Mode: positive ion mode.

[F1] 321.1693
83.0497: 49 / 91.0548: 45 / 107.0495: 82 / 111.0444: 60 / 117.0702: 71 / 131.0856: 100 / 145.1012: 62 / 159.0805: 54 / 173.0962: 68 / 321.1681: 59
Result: Unknown. RT = 7.7 min

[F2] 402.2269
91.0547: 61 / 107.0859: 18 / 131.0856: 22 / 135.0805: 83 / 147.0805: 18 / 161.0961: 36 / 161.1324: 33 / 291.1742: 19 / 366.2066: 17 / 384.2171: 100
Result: No confident match or formula. RT = 7.8 min

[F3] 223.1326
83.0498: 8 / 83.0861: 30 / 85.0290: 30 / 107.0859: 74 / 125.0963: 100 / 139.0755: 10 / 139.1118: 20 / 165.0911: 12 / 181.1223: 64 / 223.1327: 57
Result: Main product ions: 125.0963 C8H13O+, 107.0859 C8H11+. Ion formula C13H19O3+; adduct and structure open. RT = 7.8 min

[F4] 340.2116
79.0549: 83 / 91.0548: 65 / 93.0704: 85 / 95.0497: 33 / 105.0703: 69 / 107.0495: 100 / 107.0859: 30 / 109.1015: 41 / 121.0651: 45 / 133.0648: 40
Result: Assigned ions: 107.0495 C7H7O+, 93.0704 C7H9+. Ion C18H30NO5+, likely [M+NH4]+ of C18H26O5; structure open. RT = 7.9 min

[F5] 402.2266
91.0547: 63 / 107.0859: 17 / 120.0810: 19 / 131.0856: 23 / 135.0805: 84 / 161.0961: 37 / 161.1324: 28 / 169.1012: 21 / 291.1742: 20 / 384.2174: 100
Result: No confident match or formula. RT = 7.9 min

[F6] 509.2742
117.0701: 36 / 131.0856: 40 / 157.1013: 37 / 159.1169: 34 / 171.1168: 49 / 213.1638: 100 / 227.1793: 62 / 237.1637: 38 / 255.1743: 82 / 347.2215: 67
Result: Main product ions: 347.2215 C21H31O4+, 255.1743 C18H23O+, 213.1638 C16H21+. Ion formula C27H41O9+; adduct and structure open. RT = 7.9 min

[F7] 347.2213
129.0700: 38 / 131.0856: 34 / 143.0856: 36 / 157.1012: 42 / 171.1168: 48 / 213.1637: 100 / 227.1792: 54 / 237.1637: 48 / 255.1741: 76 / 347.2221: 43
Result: Assigned ions: 255.1741 C18H23O+, 237.1637 C18H21+, 227.1792 C17H23+, 213.1637 C16H21+. Ion formula C21H31O4+; adduct and structure open. RT = 7.9 min

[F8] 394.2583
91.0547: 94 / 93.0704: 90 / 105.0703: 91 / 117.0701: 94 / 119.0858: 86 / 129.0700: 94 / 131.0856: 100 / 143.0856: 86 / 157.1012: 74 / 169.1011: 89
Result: Fragment formulas: 131.0856 C10H11+, 129.0700 C10H9+, 91.0547 C7H7+. Ion C22H36NO5+, likely [M+NH4]+ of C22H32O5; structure open. RT = 7.9 min

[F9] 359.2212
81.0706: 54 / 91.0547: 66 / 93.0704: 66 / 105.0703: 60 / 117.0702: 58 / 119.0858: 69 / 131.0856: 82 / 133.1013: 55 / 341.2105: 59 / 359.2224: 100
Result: Assigned ions: 131.0856 C10H11+, 119.0858 C9H11+. Ion C22H31O4+, likely [M+H]+ of C22H30O4; structure open. RT = 8.0 min.
Structure candidates for C22H30O4 [M+H]+, most likely first: Canrenoic acid, CC12CCC(=O)C=C1C=CC1C2CCC2(C)C1CCC2(O)CCC(=O)O (0.24); 13-epi-13-J4-NeuroP, CCC1C(=O)C=CC1C=CC(O)CC=CCC=CCC=CCCC(=O)O (0.04); other (0.72)

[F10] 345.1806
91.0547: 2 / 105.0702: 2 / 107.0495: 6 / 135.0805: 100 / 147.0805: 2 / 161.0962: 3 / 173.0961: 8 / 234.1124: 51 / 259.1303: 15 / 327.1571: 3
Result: Fragment formulas: 234.1124 C13H16NO3+, 135.0805 C9H11O+. Ion formula C19H25N2O4+; adduct and structure open. RT = 8.1 min

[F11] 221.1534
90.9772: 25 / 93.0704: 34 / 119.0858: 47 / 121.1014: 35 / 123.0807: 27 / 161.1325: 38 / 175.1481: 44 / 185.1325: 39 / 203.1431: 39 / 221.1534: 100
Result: Fragment formulas: 203.1431 C14H19O+, 185.1325 C14H17+, 175.1481 C13H19+, 119.0858 C9H11+. Ion formula C14H21O2+; adduct and structure open. RT = 8.1 min

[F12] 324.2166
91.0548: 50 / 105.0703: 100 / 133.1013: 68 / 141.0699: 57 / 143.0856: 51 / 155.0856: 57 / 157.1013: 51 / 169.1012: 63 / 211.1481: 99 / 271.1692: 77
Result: Peaks explained: 271.1692 C18H23O2+, 211.1481 C16H19+, 169.1012 C13H13+, 155.0856 C12H11+, 133.1013 C10H13+, 105.0703 C8H9+. Ion C18H30NO4+, likely [M+NH4]+ of C18H26O4; structure open. RT = 8.1 min.
Structure candidates for C18H26O4 [M+NH4]+, most likely first: Compactin diol lactone, CC1C=CC2=CCCC(O)C2C1CCC1CC(O)CC(=O)O1 (0.13); CCC(O)C1CC1C1CC2OC2C1C=CCC=CCC(=O)O (in silico) (0.04); other (0.83)

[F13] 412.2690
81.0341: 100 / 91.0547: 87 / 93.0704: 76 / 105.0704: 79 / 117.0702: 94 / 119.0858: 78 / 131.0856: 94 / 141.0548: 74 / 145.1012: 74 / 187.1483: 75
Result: Assigned ions: 131.0856 C10H11+, 81.0341 C5H5O+. Ion C22H38NO6+, likely [M+NH4]+ of C22H34O6; structure open. Class: Fatty Acyls. RT = 8.2 min

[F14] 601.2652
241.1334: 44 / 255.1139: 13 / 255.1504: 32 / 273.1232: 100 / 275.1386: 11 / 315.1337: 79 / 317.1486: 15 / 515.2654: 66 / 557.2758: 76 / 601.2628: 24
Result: Main product ions: 557.2758 C32H37N4O5+, 515.2654 C30H35N4O4+, 315.1337 C17H19N2O4+, 273.1232 C15H17N2O3+. Ion C33H37N4O7+, likely [M+H]+ of C33H36N4O7; structure open. Class: Tetrapyrroles and derivatives. RT = 8.2 min

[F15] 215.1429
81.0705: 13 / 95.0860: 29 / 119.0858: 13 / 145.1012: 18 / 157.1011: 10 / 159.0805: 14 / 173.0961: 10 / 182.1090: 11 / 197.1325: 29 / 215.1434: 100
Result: Assigned ions: 197.1325 C15H17+, 159.0805 C11H11O+, 145.1012 C11H13+, 119.0858 C9H11+, 95.0860 C7H11+, 81.0705 C6H9+. Ion formula C15H19O+; adduct and structure open. Class: Prenol lipids. RT = 8.2 min

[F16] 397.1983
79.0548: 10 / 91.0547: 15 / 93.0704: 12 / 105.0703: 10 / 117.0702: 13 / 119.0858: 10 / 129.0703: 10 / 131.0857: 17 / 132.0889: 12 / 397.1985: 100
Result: Ion C22H30NaO5+, likely [M+Na]+ of C22H30O5; structure open. RT = 8.3 min.
Structure candidates for C22H30O5 [M+Na]+, most likely first: Cicaprost, CCC#CCC(C)C(O)C#CC1C(O)CC2CC(=CCOCC(=O)O)CC21 (0.08); other (0.92)

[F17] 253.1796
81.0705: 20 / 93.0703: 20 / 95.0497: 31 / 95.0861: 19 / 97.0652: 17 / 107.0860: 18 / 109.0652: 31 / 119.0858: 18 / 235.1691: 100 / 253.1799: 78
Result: Assigned ions: 235.1691 C15H23O2+, 95.0497 C6H7O+. Ion formula C15H25O3+; adduct and structure open. RT = 8.3 min

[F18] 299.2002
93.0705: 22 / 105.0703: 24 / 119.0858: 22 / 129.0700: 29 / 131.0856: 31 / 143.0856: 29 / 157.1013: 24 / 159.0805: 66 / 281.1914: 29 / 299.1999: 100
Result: Ion formula C20H27O2+; adduct and structure open. RT = 8.3 min

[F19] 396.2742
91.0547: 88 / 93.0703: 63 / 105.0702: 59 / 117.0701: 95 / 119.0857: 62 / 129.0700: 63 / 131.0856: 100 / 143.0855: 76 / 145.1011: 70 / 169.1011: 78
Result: Fragments: 169.1011 C13H13+, 145.1011 C11H13+, 143.0855 C11H11+, 131.0856 C10H11+, 117.0701 C9H9+, 91.0547 C7H7+. Ion formula C22H38NO5+; adduct and structure open. RT = 8.3 min

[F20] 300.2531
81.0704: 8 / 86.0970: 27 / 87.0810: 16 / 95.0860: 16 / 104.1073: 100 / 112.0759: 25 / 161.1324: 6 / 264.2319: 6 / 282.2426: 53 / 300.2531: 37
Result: Assigned ions: 282.2426 C17H32NO2+, 112.0759 C6H10NO+, 104.1073 C5H14NO+, 95.0860 C7H11+, 87.0810 C5H11O+, 86.0970 C5H12N+. Ion C17H34NO3+, likely [M+H]+ of C17H33NO3; structure open. RT = 8.3 min

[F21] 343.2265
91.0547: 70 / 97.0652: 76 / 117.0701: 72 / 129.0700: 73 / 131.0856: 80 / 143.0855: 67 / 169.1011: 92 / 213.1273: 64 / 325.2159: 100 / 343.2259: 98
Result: Main product ions: 325.2159 C22H29O2+, 169.1011 C13H13+, 131.0856 C10H11+, 129.0700 C10H9+, 117.0701 C9H9+, 97.0652 C6H9O+. Ion formula C22H31O3+; adduct and structure open. RT = 8.4 min

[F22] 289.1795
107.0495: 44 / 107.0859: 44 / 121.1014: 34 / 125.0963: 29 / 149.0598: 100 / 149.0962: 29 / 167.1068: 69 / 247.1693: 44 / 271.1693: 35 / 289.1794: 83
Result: Fragments: 167.1068 C10H15O2+, 149.0598 C9H9O2+. Ion formula C18H25O3+; adduct and structure open. RT = 8.4 min

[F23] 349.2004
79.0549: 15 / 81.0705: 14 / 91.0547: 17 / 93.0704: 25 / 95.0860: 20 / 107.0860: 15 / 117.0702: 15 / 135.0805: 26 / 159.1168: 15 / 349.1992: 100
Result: Not annotated. RT = 8.4 min

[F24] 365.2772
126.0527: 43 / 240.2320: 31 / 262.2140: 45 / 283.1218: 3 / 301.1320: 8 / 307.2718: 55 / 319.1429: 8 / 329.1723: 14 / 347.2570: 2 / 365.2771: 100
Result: Fragment formulas: 307.2718 C17H36N2NaO+, 262.2140 C15H29NNaO+, 240.2320 C15H30NO+, 126.0527 C4H9NNaO2+. Lauramidopropyl betaine, CCCCCCCCCCCC(=O)NCCC[N+](C)(C)CC(=O)[O-] or a close isomer (C19H38N2O3, [M+Na]+). Class: Carboxylic acids and derivatives. RT = 8.5 min.
Structure candidates for C19H38N2O3 [M+Na]+, most likely first: Lauramidopropyl betaine, CCCCCCCCCCCC(=O)NCCC[N+](C)(C)CC(=O)[O-] (0.91); other (0.09)

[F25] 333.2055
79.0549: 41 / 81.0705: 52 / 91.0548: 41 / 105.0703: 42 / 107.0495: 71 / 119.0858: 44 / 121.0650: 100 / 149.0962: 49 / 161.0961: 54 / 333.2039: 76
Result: Peaks explained: 121.0650 C8H9O+, 107.0495 C7H7O+. C20H28O4, [M+H]+: 5-[2-(furan-3-yl)ethyl]-8a-(hydroxymethyl)-5,6-dimethyl-3,4,4a,6,7,8-hexahydronaphthalene-1-carboxylic acid or an isomer (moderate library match). C12(CO)CCC(C)C(C)(CCc3ccoc3)C1CCC=C2C(=O)O. Compound class: Lipids and lipid-like molecules / Prenol lipids. RT = 8.5 min

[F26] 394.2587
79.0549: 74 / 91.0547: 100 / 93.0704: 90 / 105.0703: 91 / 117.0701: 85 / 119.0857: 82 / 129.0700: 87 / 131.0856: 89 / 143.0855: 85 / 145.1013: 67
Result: Fragment formulas: 105.0703 C8H9+, 91.0547 C7H7+. Ion C22H36NO5+, likely [M+NH4]+ of C22H32O5; structure open. RT = 8.5 min

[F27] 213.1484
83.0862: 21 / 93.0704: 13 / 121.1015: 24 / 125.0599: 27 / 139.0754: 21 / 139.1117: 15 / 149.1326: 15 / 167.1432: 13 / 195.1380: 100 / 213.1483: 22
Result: Fragments: 195.1380 C12H19O2+, 139.1117 C9H15O+, 139.0754 C8H11O2+, 125.0599 C7H9O2+, 121.1015 C9H13+, 83.0862 C6H11+. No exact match. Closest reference: 3-hydroxylauric acid, CCCCCCCCCC(O)CC(=O)O ([M+H-H2O]+ 199.1693), shifted by +13.9793 (+O -H2). Ion formula C12H21O3+. Treat the relationship as a lead only. RT = 8.6 min

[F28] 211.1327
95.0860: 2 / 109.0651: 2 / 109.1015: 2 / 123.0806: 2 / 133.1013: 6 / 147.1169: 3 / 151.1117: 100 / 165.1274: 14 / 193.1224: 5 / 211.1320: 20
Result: Main product ions: 193.1224 C12H17O2+, 165.1274 C11H17O+, 151.1117 C10H15O+, 133.1013 C10H13+. Ion C12H19O3+, likely [M+H]+ of C12H18O3; structure open. RT = 8.6 min.
Structure candidates for C12H18O3 [M+H]+, most likely first: Jasmonic acid, CCC=CCC1C(=O)CCC1CC(=O)O (0.21); CCCc1oc(CCC(=O)O)c(C)c1C (in silico) (0.09); other (0.70)

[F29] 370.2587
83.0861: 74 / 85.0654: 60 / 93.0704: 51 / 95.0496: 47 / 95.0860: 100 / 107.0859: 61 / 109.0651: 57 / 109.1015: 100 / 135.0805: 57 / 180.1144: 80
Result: Peaks explained: 109.1015 C8H13+, 95.0860 C7H11+. Ion C20H36NO5+, likely [M+NH4]+ of C20H32O5; structure open. RT = 8.6 min

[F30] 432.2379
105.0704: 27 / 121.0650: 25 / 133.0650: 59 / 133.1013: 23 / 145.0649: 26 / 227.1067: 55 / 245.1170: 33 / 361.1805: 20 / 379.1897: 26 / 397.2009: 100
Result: Fragment formulas: 397.2009 C24H29O5+, 245.1170 C15H17O3+, 227.1067 C15H15O2+, 145.0649 C10H9O+, 133.0650 C9H9O+, 105.0704 C8H9+. Ion C24H34NO6+, likely [M+NH4]+ of C24H30O6; structure open. RT = 8.6 min

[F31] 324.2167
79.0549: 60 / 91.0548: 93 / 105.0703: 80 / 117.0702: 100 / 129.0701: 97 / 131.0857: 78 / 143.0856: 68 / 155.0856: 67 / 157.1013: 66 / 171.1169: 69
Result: Main product ions: 129.0701 C10H9+, 117.0702 C9H9+, 91.0548 C7H7+. Ion C18H30NO4+, likely [M+NH4]+ of C18H26O4; structure open. RT = 8.7 min

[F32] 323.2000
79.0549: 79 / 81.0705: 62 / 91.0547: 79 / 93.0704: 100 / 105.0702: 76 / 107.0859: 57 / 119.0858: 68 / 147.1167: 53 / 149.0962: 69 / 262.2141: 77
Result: Assigned ions: 105.0702 C8H9+, 93.0704 C7H9+, 91.0547 C7H7+, 79.0549 C6H7+. Ion formula C22H27O2+; adduct and structure open. RT = 8.7 min

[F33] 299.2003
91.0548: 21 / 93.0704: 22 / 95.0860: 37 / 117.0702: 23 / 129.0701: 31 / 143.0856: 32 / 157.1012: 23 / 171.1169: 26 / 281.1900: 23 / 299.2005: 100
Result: Peaks explained: 143.0856 C11H11+, 129.0701 C10H9+, 95.0860 C7H11+. Ion formula C20H27O2+; adduct and structure open. RT = 8.7 min

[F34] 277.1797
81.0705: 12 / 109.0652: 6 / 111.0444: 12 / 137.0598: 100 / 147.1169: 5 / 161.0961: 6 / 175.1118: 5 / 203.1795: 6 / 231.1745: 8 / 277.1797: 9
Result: Assigned ions: 137.0598 C8H9O2+, 111.0444 C6H7O2+, 81.0705 C6H9+. Ion formula C17H25O3+; adduct and structure open. RT = 8.8 min

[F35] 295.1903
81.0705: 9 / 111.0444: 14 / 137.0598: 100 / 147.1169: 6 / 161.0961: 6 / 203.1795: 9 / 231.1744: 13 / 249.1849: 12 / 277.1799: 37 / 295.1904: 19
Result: Assigned ions: 277.1799 C17H25O3+, 231.1744 C16H23O+, 137.0598 C8H9O2+, 111.0444 C6H7O2+. Ion C17H27O4+, likely [M+H]+ of C17H26O4; structure open. RT = 8.8 min

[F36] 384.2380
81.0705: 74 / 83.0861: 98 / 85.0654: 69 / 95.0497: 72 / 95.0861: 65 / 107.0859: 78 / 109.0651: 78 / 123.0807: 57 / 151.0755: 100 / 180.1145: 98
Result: Peaks explained: 151.0755 C9H11O2+, 109.0651 C7H9O+, 83.0861 C6H11+. Ion C20H34NO6+, likely [M+NH4]+ of C20H30O6; structure open. RT = 8.9 min

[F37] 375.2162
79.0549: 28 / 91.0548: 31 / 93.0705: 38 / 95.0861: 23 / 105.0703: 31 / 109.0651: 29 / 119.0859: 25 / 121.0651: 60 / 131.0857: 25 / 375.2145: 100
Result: Peaks explained: 121.0651 C8H9O+, 93.0705 C7H9+. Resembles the [M+H]+ spectrum of Canrenoic acid (CC12CCC(=O)C=C1C=CC1C2CCC2(C)C1CCC2(O)CCC(=O)O, m/z 359.2217); the precursor differs by +O. That gives C22H30O5 ([M+H]+). Likely change: an extra oxygen (hydroxylated or oxidized form). The formula is firmer than the structure. RT = 8.9 min

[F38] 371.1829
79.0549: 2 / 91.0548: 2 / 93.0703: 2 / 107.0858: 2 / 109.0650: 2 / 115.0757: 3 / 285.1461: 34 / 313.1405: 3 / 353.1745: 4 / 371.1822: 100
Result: Assigned ions: 285.1461 C16H22NaO3+, 115.0757 C6H11O2+. Ion C20H28NaO5+, likely [M+Na]+ of C20H28O5; structure open. RT = 9.0 min

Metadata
Source given for the study: Lingulodinium
MS platform: Q Exactive
Study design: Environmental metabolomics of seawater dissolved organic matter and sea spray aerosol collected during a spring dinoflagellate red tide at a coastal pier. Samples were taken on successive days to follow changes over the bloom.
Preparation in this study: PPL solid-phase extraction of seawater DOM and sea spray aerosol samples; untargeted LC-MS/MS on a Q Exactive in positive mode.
Method: positive mode
Setting: coastal pier, red tide bloom
Material: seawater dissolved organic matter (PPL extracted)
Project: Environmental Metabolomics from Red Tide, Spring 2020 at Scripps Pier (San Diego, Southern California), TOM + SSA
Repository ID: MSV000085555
